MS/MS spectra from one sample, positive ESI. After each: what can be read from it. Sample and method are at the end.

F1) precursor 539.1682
strong (>30%): 299.089 [C15H16NaO5+] 281.079 [C15H14NaO4+]
medium (5-30%): 282.082
weak (<5%): 322.107 300.091 299.054 283.088
-> Ion formula C30H28NaO8+; adduct and structure open. Retention 6.1 min.

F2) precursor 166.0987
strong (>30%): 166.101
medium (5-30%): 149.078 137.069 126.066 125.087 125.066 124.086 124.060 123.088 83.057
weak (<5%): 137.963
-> No annotation. Retention 13.4 min.

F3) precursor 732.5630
strong (>30%): 570.511 [C34H68NO5+] 552.499 [C34H66NO4+]
medium (5-30%): 732.553 571.514 553.501 534.480 298.271 280.264 [C18H34NO+] 262.253 [C18H32N+]
weak (<5%): 572.516 570.416 272.260 263.239 245.226
-> Likely formula C40H77NO10 ([M+H]+, ion C40H78NO10+). Retention 11.2 min.

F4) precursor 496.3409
strong (>30%): 496.340 [precursor] 184.073 [C5H15NO4P+]
medium (5-30%): 125.001 [C2H6O4P+] 104.106 [C5H14NO+]
weak (<5%): 478.329 [C24H49NO6P+ (loss of H2O)] 419.263 284.071 267.158 258.109 [C8H21NO6P+] 252.947 252.073 185.078 184.035 115.967
-> lysophosphatidylcholine; LPC 16:0; C24H50NO7P; [M+H]+. Retention 7.3 min.

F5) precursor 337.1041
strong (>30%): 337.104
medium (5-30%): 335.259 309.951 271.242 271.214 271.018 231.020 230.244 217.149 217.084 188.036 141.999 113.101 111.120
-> Unknown. Retention 9.7 min.

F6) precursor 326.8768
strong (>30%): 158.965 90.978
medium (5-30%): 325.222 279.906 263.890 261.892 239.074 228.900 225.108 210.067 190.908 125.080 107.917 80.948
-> Not annotated. Retention 14.1 min.

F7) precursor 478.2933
strong (>30%): 337.275 [C21H37O3+]
medium (5-30%): 478.291 [precursor] 338.276 121.101 [C9H13+] 109.103
weak (<5%): 374.144 340.277 337.215 [C16H34O5P+] 271.171 266.925 234.016 209.158 198.050 175.149
-> LPE 18:2, C23H44NO7P, [M+H]+; lysophosphatidylethanolamine by its class-specific fragments. Retention 6.8 min.

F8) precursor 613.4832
strong (>30%): 613.483 [precursor]
medium (5-30%): 595.473 [C39H63O4+ (loss of H2O)] 337.274 [C21H37O3+] 335.260 [C21H35O3+] 261.222 [C18H29O+] 259.205 [C18H27O+]
weak (<5%): 596.475 336.257 173.132 159.118 [C12H15+] 147.116 145.099 131.086 [C10H11+] 121.100
-> Ion formula C39H65O5+; adduct and structure open. Retention 12.1 min.

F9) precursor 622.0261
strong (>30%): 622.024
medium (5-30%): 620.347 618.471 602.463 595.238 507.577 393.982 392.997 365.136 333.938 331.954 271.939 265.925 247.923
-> No annotation. Retention 10.6 min.

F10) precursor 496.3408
strong (>30%): 496.340 [precursor] 184.073 [C5H15NO4P+] 104.106 [C5H14NO+]
medium (5-30%): 478.332 [C24H49NO6P+ (loss of H2O)] 313.276 124.999 [C2H6O4P+]
weak (<5%): 494.173 447.307 268.150 258.111 185.081 185.055 105.111 86.097 [C5H12N+]
-> Fragments are those of a lysophosphatidylcholine. Mass fits LPC 16:0, C24H50NO7P, as [M+H]+. Retention 7.3 min.

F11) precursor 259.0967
strong (>30%): 259.097 [precursor]
medium (5-30%): 217.050 [C12H9O4+ (loss of C3H6)] 205.050 [C11H9O4+ (loss of C4H6)] 189.055 [C11H9O3+ (loss of C4H6O)]
weak (<5%): 244.073 [C14H12O4+•] 231.066 [C13H11O4+ (loss of C2H4)] 229.050 [C13H9O4+ (loss of C2H6)] 217.087 [C13H13O3+ (loss of C2H2O)] 215.036 203.072 202.027 [C11H6O4+•] 201.056 [C12H9O3+ (loss of C3H6O)] 177.055 [C10H9O3+ (loss of C5H6O)] 161.060 [C10H9O2+ (loss of C5H6O2)]
-> Likely formula C15H14O4 ([M+H]+, ion C15H15O4+). Retention 6.1 min.

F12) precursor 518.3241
strong (>30%): 518.322 [precursor] 184.072 [C9H12O4+•]
medium (5-30%): 497.691 471.031 403.031 337.098 284.099 259.107 251.144 [C18H19O+] 200.984 135.122 125.001 104.107 [C5H14NO+] 86.097 [C5H12N+]
-> Level 3: LPC 18:3 | C26H48NO7P | [M+H]+. Retention 6.5 min.

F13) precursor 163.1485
strong (>30%): 163.148 [precursor] 107.086 [C8H11+ (loss of C4H8)]
medium (5-30%): 118.088 110.071 108.074 81.068
-> Ion formula C12H19+; adduct and structure open. Retention 8.0 min.

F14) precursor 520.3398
strong (>30%): 520.341 [precursor] 184.073 [C5H15NO4P+] 104.107 [C5H14NO+]
medium (5-30%): 185.077 86.096 [C5H12N+]
weak (<5%): 502.322 469.731 430.189 338.287 337.269 258.108 124.998 123.117 105.112
-> [M+H]+ of LPC 18:2, C26H50NO7P (rule-based lipid annotation). Retention 7.0 min.

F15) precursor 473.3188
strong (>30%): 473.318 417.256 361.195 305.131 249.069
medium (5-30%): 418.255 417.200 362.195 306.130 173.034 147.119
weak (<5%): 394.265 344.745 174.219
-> No annotation. Retention 11.5 min.

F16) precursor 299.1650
strong (>30%): 231.101 [C14H15O3+ (loss of C5H8)] 175.039 [C10H7O3+]
medium (5-30%): 299.163 [precursor] 232.104 176.042 147.045 [C9H7O2+]
weak (<5%): 297.149 256.100 241.087 189.057 177.043 159.045 148.049 82.027
-> Likely formula C19H22O3 ([M+H]+, ion C19H23O3+). Retention 8.1 min.
Structure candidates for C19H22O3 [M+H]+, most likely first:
- 8-(3',3'-dimethylallyl)-7-(3',3'-dimethylallyloxy)coumarin, CC(C)=CCOc1ccc2ccc(=O)oc2c1CC=C(C)C (0.31)
- 7-(3-methylbut-2-enoxy)-6-(3-methylbut-2-enyl)chromen-2-one, CC(C)=CCOc1cc2oc(=O)ccc2cc1CC=C(C)C (0.04)
- other (0.65)

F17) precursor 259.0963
strong (>30%): 259.098 [precursor] 229.051 [C13H9O4+ (loss of C2H6)]
medium (5-30%): 243.067 236.875 227.071 [C14H11O3+ (loss of CH4O)] 218.057 [C12H10O4+•] 217.047 205.050 [C11H9O4+ (loss of C4H6)] 201.054 [C12H9O3+ (loss of C3H6O)]
weak (<5%): 206.061 200.872 188.083 [C12H12O2+•] 114.007 97.968
-> Ion formula C15H15O4+; adduct and structure open. Retention 14.9 min.
Structure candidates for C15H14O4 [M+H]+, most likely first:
- Xanthoxyletin, COc1c2c(cc3oc(=O)ccc13)OC(C)(C)C=C2 (0.15)
- Luvangetin, COc1c2c(cc3ccc(=O)oc13)C=CC(C)(C)O2 (0.07)
- Alloxanthoxyletin, COc1cc2oc(=O)ccc2c2c1C=CC(C)(C)O2 (0.06)
- other (0.72)

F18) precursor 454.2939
strong (>30%): 454.291 [precursor] 436.280 313.274 [C19H37O3+]
medium (5-30%): 437.287 422.654 398.953 393.220 392.288 357.147 342.141 314.280 282.280 [C18H36NO+] 142.024 103.076 [C5H11O2+]
-> [M+H]+ of LPE 16:0, C21H44NO7P (rule-based lipid annotation). Retention 7.2 min.

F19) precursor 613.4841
strong (>30%): 613.484 [precursor]
medium (5-30%): 595.472 [C39H63O4+ (loss of H2O)] 337.280 335.258 [C21H35O3+] 333.242 [C21H33O3+] 261.224 259.206 [C18H27O+] 149.132 147.116 [C11H15+] 135.115
weak (<5%): 262.224 243.210 161.132 119.086 [C9H11+]
-> Likely formula C39H64O5 ([M+H]+, ion C39H65O5+). Retention 12.0 min.

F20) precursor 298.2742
strong (>30%): 298.271 [precursor] 280.265 [C18H34NO+ (loss of H2O)]
medium (5-30%): 281.266 250.937 239.091 234.143 232.925 232.099 197.095 195.136 152.144 [C10H18N+] 114.088 95.109 95.087
-> Ion formula C18H36NO2+; adduct and structure open. Retention 6.3 min.

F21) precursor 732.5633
strong (>30%): 571.513 570.509 [C34H68NO5+] 552.498 [C34H66NO4+]
medium (5-30%): 732.565 [precursor] 553.501 534.489 [C34H64NO3+] 298.273 280.264 [C18H34NO+] 272.257 262.254 [C18H32N+]
weak (<5%): 572.512 314.271 281.266 263.248
-> Likely formula C40H77NO10 ([M+H]+, ion C40H78NO10+). Likely class: Sphingolipids. Retention 11.3 min.

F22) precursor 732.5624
strong (>30%): 571.512 570.509 [C34H68NO5+] 552.499 [C34H66NO4+]
medium (5-30%): 572.522 553.502 534.489 [C34H64NO3+] 298.273 [C18H36NO2+] 281.267 280.262 262.253 [C18H32N+]
weak (<5%): 732.570 [precursor] 535.500 316.278 263.245
-> Likely formula C40H77NO10 ([M+H]+, ion C40H78NO10+). Likely class: Sphingolipids. Retention 11.2 min.

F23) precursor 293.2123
strong (>30%): 293.213 [precursor] 275.201 [C18H27O2+ (loss of H2O)]
medium (5-30%): 276.207 257.187 251.069 247.204 244.857 220.105 175.115 174.043 170.108 149.135 135.111 123.117 [C9H15+]
-> Ion formula C18H29O3+; adduct and structure open. Retention 6.4 min.

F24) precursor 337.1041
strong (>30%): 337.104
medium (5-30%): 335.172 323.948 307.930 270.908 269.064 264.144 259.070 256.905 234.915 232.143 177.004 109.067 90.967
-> Unknown. Retention 8.8 min.

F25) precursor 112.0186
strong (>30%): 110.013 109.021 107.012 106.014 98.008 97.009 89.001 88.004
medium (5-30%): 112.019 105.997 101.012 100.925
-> No annotation. Retention 13.7 min.

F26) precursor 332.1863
strong (>30%): 163.039 [C9H7O3+] 153.125 149.060 [C9H9O2+] 135.118
medium (5-30%): 297.152 296.229 209.020 201.055 [C12H9O3+] 175.040 [C10H7O3+] 155.109 109.102 [C8H13+] 107.085 [C8H11+] 93.072 81.071
-> Likely formula C19H22O4 ([M+NH4]+, ion C19H26NO4+). Retention 6.2 min.
Structure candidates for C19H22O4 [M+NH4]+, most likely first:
- C=C(C)C(O)CCC(C)=CCOc1ccc2ccc(=O)oc2c1 (0.15)
- CC(=CCOc1ccc2ccc(=O)oc2c1)CC=CC(C)(C)O (0.11)
- 7-(8-hydroxy-3,7-dimethylocta-2,6-dienoxy)chromen-2-one, CC(=CCCC(C)=CCOc1ccc2ccc(=O)oc2c1)CO (0.04)
- other (0.70)

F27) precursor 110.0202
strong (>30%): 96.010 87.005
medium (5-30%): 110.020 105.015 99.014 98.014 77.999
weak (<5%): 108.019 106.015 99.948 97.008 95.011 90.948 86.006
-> Not annotated. Retention 14.8 min.

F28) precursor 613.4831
strong (>30%): 613.484 [precursor]
medium (5-30%): 595.472 [C39H63O4+ (loss of H2O)] 337.277 335.258 [C21H35O3+] 261.221 [C18H29O+]
weak (<5%): 596.475 336.262 333.246 259.206 [C18H27O+] 243.211 [C18H27+] 159.115 133.101 [C10H13+] 121.104 109.102 [C8H13+]
-> Likely formula C39H64O5 ([M+H]+, ion C39H65O5+). Retention 12.1 min.

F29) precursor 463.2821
strong (>30%): 337.274 [C21H37O3+]
medium (5-30%): 338.278 201.053 [C5H14O6P+] 183.041 [C5H12O5P+]
weak (<5%): 417.007 339.276 263.227 175.148 155.012 127.016 111.932 111.081 109.101 95.072
-> Likely formula C23H43O7P ([M+H]+, ion C23H44O7P+). Likely class: Glycerophospholipids. Retention 8.1 min.
Structure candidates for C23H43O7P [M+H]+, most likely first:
- CCCCCC=CCC=CCCCCCCCC(=O)OCC(O)COP(=O)(O)OCC (0.50)
- CCCCCC=CCC=CCCCCCCCC(=O)OCC(O)COP(=O)(OC)OC (in silico) (0.04)
- CCCCCC=CCC=CCCCCCCCC(=O)OC(CO)COP(=O)(O)OCC (in silico) (0.03)
- other (0.43)

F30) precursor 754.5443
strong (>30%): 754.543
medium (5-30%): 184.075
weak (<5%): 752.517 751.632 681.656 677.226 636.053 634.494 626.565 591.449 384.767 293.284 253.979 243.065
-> Not annotated. Retention 11.3 min.

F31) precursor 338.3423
strong (>30%): 338.342 [precursor]
medium (5-30%): 321.314 [C22H41O+ (loss of NH3)] 111.119 97.102 [C7H13+] 81.071 [C6H9+]
weak (<5%): 303.306 [C22H39+ (loss of H2O + NH3)] 268.258 149.133 [C11H17+] 139.112 [C9H15O+] 114.092 [C6H12NO+] 109.103 97.064 [C6H9O+] 95.086 [C7H11+] 85.103
-> Likely formula C22H43NO ([M+H]+, ion C22H44NO+). Retention 11.3 min.

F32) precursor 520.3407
strong (>30%): 520.339 [precursor] 184.072 [C9H12O4+•]
medium (5-30%): 124.999 [C2H6O4P+] 104.107 [C5H14NO+]
weak (<5%): 502.332 [C26H49NO6P+ (loss of H2O)] 498.482 491.304 406.687 337.274 [C21H37O3+] 308.085 263.232 259.103 185.059 102.864
-> lysophosphatidylcholine; LPC 18:2; C26H50NO7P; [M+H]+. Retention 7.0 min.

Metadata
Species: Citrus sinensis
MS platform: maXis 4G
Preparation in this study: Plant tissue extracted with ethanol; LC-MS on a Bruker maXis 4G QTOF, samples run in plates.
Material: Budwood
Health: Sick
Hlb disease rating: 4
Genotype: rootstock: Swingle
Strain: Valencia
Dataset: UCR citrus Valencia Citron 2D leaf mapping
